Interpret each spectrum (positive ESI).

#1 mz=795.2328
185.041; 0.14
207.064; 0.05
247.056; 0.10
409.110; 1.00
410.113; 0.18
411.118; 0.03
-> The ion is C34H44NaO20+. Confidence 0.97. Observed at 3.1 min.
Assigned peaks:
  247.056 = C11H12NaO5+
  207.064 = C11H11O4+
  185.041 = C6H10NaO5+

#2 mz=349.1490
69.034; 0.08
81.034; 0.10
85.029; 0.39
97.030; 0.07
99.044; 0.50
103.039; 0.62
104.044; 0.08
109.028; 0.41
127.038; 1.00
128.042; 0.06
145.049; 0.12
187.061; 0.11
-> The ion is C15H25O9+. Confidence 1.00. Observed at 3.2 min.
Ranked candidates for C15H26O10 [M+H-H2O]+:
  CC(C)OC1OC(COC(=O)CC(C)(O)CC(=O)O)C(O)C(O)C1O: 30%
  CC(C)OC1OC(CO)C(OC(=O)CC(C)(O)CC(=O)O)C(O)C1O: 7%
  something else: 63%
Assigned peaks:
  145.049 = C6H9O4+
  127.038 = C6H7O3+
  109.028 = C6H5O2+
  103.039 = C4H7O3+
  99.044 = C5H7O2+
  85.029 = C4H5O2+
  81.034 = C5H5O+
  69.034 = C4H5O+

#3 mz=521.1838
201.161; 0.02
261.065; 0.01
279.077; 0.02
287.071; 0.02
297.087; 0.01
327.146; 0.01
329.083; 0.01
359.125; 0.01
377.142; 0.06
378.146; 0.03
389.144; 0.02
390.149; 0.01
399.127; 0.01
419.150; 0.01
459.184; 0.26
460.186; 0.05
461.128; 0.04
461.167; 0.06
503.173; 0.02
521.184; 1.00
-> Likely formula C20H34O14 ([M+Na]+, ion C20H34NaO14+). Confidence 0.96. Observed at 3.2 min.
Ranked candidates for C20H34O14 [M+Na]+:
  CC(C)OC1OC(COC(=O)CC(C)(O)CC(=O)O)C(O)C(OC2OCC(O)C(O)C2O)C1O (in silico): 5%
  CC(C)OC1OC(COC(=O)CC(C)(O)CC(=O)O)C(O)C(O)C1OC1OCC(O)(CO)C1O (in silico): 5%
  something else: 90%
Assigned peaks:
  521.184 = C20H34NaO14+ precursor
  503.173 = C20H32NaO13+
  461.167 = C20H29O12+
  459.184 = C19H32NaO11+
  389.144 = C17H25O10+
  287.071 = C10H16NaO8+

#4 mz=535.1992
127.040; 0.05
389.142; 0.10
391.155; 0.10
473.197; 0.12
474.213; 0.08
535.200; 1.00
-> Unknown. Observed at 3.3 min.

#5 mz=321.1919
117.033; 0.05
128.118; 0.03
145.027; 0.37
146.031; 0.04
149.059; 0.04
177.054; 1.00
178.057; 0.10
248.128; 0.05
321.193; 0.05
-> Likely formula C16H24N4O3 ([M+H]+, ion C16H25N4O3+). Confidence 0.98. Observed at 3.4 min.
Ranked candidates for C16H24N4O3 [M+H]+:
  CN=C(N)NCCCCNC(=O)C=Cc1ccc(O)c(OC)c1 (in silico): 20%
  something else: 80%
Assigned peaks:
  321.193 = C16H25N4O3+ precursor
  248.128 = C14H18NO3+
  177.054 = C10H9O3+
  149.059 = C9H9O2+
  145.027 = C9H5O2+
  117.033 = C8H5O+

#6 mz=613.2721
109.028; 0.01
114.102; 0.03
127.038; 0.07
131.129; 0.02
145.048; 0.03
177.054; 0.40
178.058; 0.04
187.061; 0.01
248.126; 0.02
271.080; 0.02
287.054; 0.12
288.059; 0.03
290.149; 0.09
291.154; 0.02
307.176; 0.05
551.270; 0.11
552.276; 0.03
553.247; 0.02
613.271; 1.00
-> Not annotated. Observed at 3.4 min.

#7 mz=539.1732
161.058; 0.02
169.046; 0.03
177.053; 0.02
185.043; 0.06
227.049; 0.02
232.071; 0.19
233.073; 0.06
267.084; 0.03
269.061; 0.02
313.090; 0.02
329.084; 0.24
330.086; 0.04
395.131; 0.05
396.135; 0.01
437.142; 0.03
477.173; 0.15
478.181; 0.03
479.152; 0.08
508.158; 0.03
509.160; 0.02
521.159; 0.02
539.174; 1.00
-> The ion is C23H32NaO13+. Class: Saccharolipids. Confidence 1.00. Observed at 3.4 min.
Assigned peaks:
  539.174 = C23H32NaO13+ precursor
  521.159 = C23H30NaO12+
  509.160 = C22H30NaO12+
  478.181 = C22H31NaO10+•
  477.173 = C22H30NaO10+
  269.061 = C10H14NaO7+
  185.043 = C8H9O5+
  177.053 = C10H9O3+
  169.046 = C6H10NaO4+

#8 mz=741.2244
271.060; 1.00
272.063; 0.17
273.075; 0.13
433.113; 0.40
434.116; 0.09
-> The ion is C33H41O19+. Confidence 1.00. Observed at 3.5 min.
Ranked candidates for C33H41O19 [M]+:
  Pelargonidin 3-robinobioside-5-glucoside, CC1OC(OCC2OC(Oc3cc4c(OC5OC(CO)C(O)C(O)C5O)cc(O)cc4[o+]c3-c3ccc(O)cc3)C(O)C(O)C2O)C(O)C(O)C1O: 10%
  CC1OC(OCC2OC(Oc3cc4c(O)cc(OC5OC(CO)C(O)C(O)C5O)cc4[o+]c3-c3ccc(O)cc3)C(O)C(O)C2O)C(O)C(O)C1O: 3%
  something else: 87%
Assigned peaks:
  433.113 = C21H21O10+
  273.075 = C15H13O5+
  271.060 = C15H11O5+

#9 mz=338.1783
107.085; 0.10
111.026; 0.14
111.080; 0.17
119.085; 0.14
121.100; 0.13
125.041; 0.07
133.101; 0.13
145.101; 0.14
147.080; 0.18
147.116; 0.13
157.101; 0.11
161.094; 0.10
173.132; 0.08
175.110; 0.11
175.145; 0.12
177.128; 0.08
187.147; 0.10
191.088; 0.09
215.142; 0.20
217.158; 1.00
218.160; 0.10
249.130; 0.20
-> The ion is C18H28NO3S+. Confidence 0.98. Observed at 3.6 min.
Assigned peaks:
  249.130 = C15H21OS+
  217.158 = C15H21O+
  215.142 = C15H19O+
  191.088 = C12H15S+
  187.147 = C14H19+
  175.110 = C12H15O+
  173.132 = C13H17+
  157.101 = C12H13+
  147.116 = C11H15+
  147.080 = C10H11O+
  145.101 = C11H13+
  133.101 = C10H13+
  125.041 = C7H9S+
  121.100 = C9H13+
  119.085 = C9H11+
  111.080 = C7H11O+
  111.026 = C6H7S+
  107.085 = C8H11+

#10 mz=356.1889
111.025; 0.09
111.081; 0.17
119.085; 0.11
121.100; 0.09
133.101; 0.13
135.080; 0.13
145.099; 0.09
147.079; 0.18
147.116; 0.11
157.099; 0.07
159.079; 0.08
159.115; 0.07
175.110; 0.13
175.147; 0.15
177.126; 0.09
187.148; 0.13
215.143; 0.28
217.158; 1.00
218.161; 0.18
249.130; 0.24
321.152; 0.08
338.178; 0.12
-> The ion is C18H30NO4S+. Confidence 0.93. Observed at 3.6 min.
Assigned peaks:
  338.178 = C18H28NO3S+
  321.152 = C18H25O3S+
  249.130 = C15H21OS+
  217.158 = C15H21O+
  215.143 = C15H19O+
  187.148 = C14H19+
  177.126 = C12H17O+
  175.147 = C13H19+
  175.110 = C12H15O+
  159.115 = C12H15+
  159.079 = C11H11O+
  147.116 = C11H15+
  147.079 = C10H11O+
  135.080 = C9H11O+
  133.101 = C10H13+
  121.100 = C9H13+
  119.085 = C9H11+
  111.081 = C7H11O+
  111.025 = C6H7S+

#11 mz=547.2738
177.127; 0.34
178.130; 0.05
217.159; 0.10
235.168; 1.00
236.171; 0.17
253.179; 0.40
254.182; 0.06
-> The ion is C26H43O12+. Confidence 1.00. Observed at 3.7 min.
Assigned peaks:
  253.179 = C15H25O3+
  235.168 = C15H23O2+
  217.159 = C15H21O+
  177.127 = C12H17O+

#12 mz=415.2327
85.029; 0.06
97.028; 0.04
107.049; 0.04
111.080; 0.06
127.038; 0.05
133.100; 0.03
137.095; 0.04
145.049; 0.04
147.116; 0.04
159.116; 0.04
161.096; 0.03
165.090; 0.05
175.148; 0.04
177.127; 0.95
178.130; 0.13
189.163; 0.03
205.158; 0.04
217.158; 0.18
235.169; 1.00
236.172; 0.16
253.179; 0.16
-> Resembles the [M+H-H2O]+ spectrum of a known compound (CC(=O)CCC1=C(C)C(OC2OC(CO)C(O)C(O)C2O)C(O)CC1(C)C, m/z 371.2064); the precursor differs by +C2H4O. Ion formula C21H35O8+. Treat the relationship as a lead only. Observed at 3.7 min.
Assigned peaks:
  253.179 = C15H25O3+
  235.169 = C15H23O2+
  217.158 = C15H21O+
  177.127 = C12H17O+
  161.096 = C11H13O+
  147.116 = C11H15+
  145.049 = C6H9O4+
  137.095 = C9H13O+
  133.100 = C10H13+
  127.038 = C6H7O3+
  111.080 = C7H11O+
  97.028 = C5H5O2+
  85.029 = C4H5O2+

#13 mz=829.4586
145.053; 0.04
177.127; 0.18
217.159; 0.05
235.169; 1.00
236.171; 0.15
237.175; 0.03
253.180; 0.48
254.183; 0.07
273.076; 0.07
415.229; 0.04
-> The ion is C42H69O16+. Confidence 0.95. Observed at 3.7 min.
Assigned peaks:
  273.076 = C15H13O5+
  253.180 = C15H25O3+
  235.169 = C15H23O2+
  217.159 = C15H21O+
  177.127 = C12H17O+

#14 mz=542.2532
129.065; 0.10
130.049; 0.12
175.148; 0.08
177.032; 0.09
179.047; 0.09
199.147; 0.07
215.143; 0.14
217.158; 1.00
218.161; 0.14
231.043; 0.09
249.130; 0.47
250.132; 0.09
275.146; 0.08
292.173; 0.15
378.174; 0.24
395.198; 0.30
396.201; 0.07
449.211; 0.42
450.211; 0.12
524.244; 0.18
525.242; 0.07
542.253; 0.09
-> Likely formula C25H39N3O8S ([M+H]+, ion C25H40N3O8S+). Class: Carboxylic acids and derivatives. Confidence 0.92. Observed at 3.8 min.
Assigned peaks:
  542.253 = C25H40N3O8S+ precursor
  524.244 = C25H38N3O7S+
  449.211 = C23H33N2O5S+
  395.198 = C20H31N2O4S+
  275.146 = C17H23OS+
  249.130 = C15H21OS+
  217.158 = C15H21O+
  215.143 = C15H19O+
  199.147 = C15H19+
  175.148 = C13H19+
  130.049 = C5H8NO3+
  129.065 = C5H9N2O2+

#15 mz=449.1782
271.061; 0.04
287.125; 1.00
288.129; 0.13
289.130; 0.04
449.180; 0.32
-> Likely formula C21H30O9 ([M+Na]+, ion C21H30NaO9+). Confidence 0.93. Observed at 3.8 min.
Assigned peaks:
  449.180 = C21H30NaO9+ precursor
  287.125 = C15H20NaO4+

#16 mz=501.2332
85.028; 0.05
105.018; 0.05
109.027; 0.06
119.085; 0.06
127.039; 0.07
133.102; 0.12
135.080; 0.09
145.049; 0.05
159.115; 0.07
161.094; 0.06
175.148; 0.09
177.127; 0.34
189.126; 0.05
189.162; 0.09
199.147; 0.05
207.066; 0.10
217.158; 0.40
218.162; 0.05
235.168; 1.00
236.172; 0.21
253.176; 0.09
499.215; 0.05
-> Likely formula C24H36O11 ([M+H]+, ion C24H37O11+). Confidence 0.90. Observed at 4.0 min.
Assigned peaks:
  235.168 = C15H23O2+
  217.158 = C15H21O+
  207.066 = C11H11O4+
  199.147 = C15H19+
  189.162 = C14H21+
  189.126 = C13H17O+
  177.127 = C12H17O+
  175.148 = C13H19+
  159.115 = C12H15+
  145.049 = C6H9O4+
  135.080 = C9H11O+
  133.102 = C10H13+
  127.039 = C6H7O3+
  119.085 = C9H11+
  109.027 = C6H5O2+
  105.018 = C3H5O4+
  85.028 = C4H5O2+

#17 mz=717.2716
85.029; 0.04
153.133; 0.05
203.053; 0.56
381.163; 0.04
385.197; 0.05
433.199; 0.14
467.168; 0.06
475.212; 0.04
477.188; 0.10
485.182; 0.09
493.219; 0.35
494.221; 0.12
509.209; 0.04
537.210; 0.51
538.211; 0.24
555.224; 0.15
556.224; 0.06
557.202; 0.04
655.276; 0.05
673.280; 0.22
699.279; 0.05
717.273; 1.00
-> Likely formula C34H46O15 ([M+Na]+, ion C34H46NaO15+). Confidence 0.91. Observed at 4.2 min.
Ranked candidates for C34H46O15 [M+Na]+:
  Nomilin glucoside, CC(=O)OC1CC(=O)OC(C)(C)C2CC(=O)C3(C)C(CCC(C)(C(OC4OC(CO)C(O)C(O)C4O)c4ccoc4)C34OC4C(=O)O)C12C: 27%
  something else: 73%
Assigned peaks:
  717.273 = C34H46NaO15+ precursor
  673.280 = C33H46NaO13+
  557.202 = C29H33O11+
  537.210 = C28H34NaO9+
  477.188 = C26H30NaO7+
  381.163 = C30H21+
  85.029 = C4H5O2+

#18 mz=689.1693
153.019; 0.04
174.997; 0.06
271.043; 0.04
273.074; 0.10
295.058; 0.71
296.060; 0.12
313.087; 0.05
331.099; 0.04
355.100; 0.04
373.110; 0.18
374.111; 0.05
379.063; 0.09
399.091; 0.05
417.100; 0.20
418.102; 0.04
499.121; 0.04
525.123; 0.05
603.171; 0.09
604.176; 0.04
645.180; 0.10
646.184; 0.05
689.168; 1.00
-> Likely formula C30H34O17 ([M+Na]+, ion C30H34NaO17+). Confidence 0.96. Observed at 4.3 min.
Ranked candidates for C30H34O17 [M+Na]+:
  6''-O-Malonylnaringin, CC1OC(OC2C(Oc3cc(O)c4c(c3)OC(c3ccc(O)cc3)CC4=O)OC(COC(=O)CC(=O)O)C(O)C2O)C(O)C(O)C1O: 44%
  something else: 56%
Assigned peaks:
  689.168 = C30H34NaO17+ precursor
  645.180 = C29H34NaO15+
  603.171 = C29H31O14+
  399.091 = C17H19O11+
  331.099 = C12H20NaO9+

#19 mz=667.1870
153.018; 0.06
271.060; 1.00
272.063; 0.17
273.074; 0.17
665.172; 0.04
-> Likely formula C30H34O17 ([M+H]+, ion C30H35O17+). Class: Flavonoids. Confidence 0.94. Observed at 4.3 min.
Assigned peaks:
  273.074 = C15H13O5+
  271.060 = C15H11O5+
  153.018 = C7H5O4+

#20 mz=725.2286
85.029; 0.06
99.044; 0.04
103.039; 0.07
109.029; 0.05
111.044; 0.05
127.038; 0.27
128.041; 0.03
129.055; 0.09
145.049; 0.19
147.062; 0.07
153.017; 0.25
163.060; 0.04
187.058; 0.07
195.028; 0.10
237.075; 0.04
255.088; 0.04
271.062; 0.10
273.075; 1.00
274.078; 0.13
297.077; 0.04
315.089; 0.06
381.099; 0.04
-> Neutral formula C33H40O18 ([M+H]+); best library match Melitidin, SMILES CC1OC(OC2C(Oc3cc(O)c4c(c3)OC(c3ccc(O)cc3)CC4=O)OC(COC(=O)CC(C)(O)CC(=O)O)C(O)C2O)C(O)C(O)C1O. Isomers are not excluded. Class: Phenylpropanoids and polyketides > Flavonoids. Observed at 4.3 min.
Assigned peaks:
  381.099 = C14H21O12+
  273.075 = C15H13O5+
  237.075 = C12H13O5+
  195.028 = C9H7O5+
  187.058 = C8H11O5+
  163.060 = C6H11O5+
  153.017 = C7H5O4+
  145.049 = C6H9O4+
  129.055 = C6H9O3+
  127.038 = C6H7O3+
  111.044 = C6H7O2+
  103.039 = C4H7O3+
  99.044 = C5H7O2+
  85.029 = C4H5O2+

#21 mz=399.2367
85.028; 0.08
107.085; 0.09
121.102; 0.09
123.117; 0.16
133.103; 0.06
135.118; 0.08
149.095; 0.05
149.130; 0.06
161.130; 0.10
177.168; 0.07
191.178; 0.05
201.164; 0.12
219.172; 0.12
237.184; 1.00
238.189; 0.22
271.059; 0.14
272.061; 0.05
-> Likely formula C21H34O7 ([M+H]+, ion C21H35O7+). Confidence 0.96. Observed at 4.3 min.
Assigned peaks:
  237.184 = C15H25O2+
  219.172 = C15H23O+
  201.164 = C15H21+
  191.178 = C14H23+
  149.095 = C10H13O+
  123.117 = C9H15+
  107.085 = C8H11+
  85.028 = C4H5O2+

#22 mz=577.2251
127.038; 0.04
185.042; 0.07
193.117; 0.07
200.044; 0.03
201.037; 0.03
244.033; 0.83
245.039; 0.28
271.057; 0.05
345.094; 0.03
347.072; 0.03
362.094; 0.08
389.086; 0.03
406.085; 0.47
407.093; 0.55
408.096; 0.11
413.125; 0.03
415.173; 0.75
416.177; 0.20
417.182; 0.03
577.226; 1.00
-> Likely formula C27H38O12 ([M+Na]+, ion C27H38NaO12+). Confidence 0.97. Observed at 4.4 min.
Assigned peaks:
  577.226 = C27H38NaO12+ precursor
  406.085 = C17H19NaO10+•
  271.057 = C13H12NaO5+
  244.033 = C11H9NaO5+•
  201.037 = C6H10NaO6+
  185.042 = C6H10NaO5+
  127.038 = C6H7O3+

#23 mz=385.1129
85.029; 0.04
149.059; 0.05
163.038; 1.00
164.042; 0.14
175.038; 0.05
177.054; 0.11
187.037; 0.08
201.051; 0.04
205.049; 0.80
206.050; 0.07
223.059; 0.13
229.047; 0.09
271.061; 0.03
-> Likely formula C17H20O10 ([M+H]+, ion C17H21O10+). Confidence 0.99. Observed at 4.4 min.
Assigned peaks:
  223.059 = C11H11O5+
  205.049 = C11H9O4+
  177.054 = C10H9O3+
  175.038 = C10H7O3+
  163.038 = C9H7O3+
  149.059 = C9H9O2+

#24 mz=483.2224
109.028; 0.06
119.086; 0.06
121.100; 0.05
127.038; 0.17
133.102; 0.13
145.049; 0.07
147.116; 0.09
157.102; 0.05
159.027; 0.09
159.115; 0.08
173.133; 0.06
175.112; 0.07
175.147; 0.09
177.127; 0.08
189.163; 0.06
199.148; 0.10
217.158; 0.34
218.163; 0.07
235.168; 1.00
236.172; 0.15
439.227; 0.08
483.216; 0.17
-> Likely formula C24H34O10 ([M+H]+, ion C24H35O10+). Confidence 0.94. Observed at 4.5 min.
Assigned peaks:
  483.216 = C24H35O10+ precursor
  235.168 = C15H23O2+
  217.158 = C15H21O+
  199.148 = C15H19+
  189.163 = C14H21+
  177.127 = C12H17O+
  175.147 = C13H19+
  175.112 = C12H15O+
  173.133 = C13H17+
  159.115 = C12H15+
  159.027 = C6H7O5+
  157.102 = C12H13+
  147.116 = C11H15+
  145.049 = C6H9O4+
  127.038 = C6H7O3+
  121.100 = C9H13+
  119.086 = C9H11+
  109.028 = C6H5O2+

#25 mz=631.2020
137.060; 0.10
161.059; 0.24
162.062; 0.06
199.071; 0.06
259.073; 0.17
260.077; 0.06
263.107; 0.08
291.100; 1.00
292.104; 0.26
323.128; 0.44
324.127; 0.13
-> The ion is C31H35O14+. Confidence 0.96. Observed at 4.5 min.
Assigned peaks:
  323.128 = C20H19O4+
  291.100 = C19H15O3+
  263.107 = C18H15O2+
  259.073 = C18H11O2+
  161.059 = C10H9O2+
  137.060 = C8H9O2+

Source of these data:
Source given for the study: food metagenome
Mass spectrometer: maXis
Study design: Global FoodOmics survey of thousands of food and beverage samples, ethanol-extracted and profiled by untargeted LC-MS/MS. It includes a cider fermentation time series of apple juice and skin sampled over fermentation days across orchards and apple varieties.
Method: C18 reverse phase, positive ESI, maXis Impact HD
Extract: ethanol-water
Material: food
Title: GFOP - Food - Plate1-26;28
